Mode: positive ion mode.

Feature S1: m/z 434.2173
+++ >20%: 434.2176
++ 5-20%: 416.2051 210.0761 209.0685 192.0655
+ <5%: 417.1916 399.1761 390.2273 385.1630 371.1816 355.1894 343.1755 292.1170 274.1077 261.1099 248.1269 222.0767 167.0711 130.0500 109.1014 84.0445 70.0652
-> Tentative composition C23H32NO7+. RT = 2.4 min

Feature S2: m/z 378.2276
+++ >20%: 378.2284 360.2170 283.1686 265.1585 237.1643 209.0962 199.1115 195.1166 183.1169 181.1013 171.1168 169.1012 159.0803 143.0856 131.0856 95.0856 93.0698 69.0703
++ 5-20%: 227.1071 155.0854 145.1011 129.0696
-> Peaks explained: 237.1643 C18H21+, 183.1169 C14H15+, 181.1013 C14H13+, 171.1168 C13H15+, 169.1012 C13H13+, 143.0856 C11H11+. Ion formula C21H32NO5+; adduct and structure open. RT = 2.4 min

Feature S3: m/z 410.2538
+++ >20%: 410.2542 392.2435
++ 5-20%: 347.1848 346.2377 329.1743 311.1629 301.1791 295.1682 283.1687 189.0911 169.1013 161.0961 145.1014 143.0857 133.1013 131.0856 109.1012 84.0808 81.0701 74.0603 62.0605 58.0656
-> Tentative composition C22H36NO6+. RT = 2.5 min

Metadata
Source given for the study: environmental samples
MS platform: Q Exactive
Preparation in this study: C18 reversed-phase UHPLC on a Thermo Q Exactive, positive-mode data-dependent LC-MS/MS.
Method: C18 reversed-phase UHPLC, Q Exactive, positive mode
Title: EMP 500 Metabolomics
Accession: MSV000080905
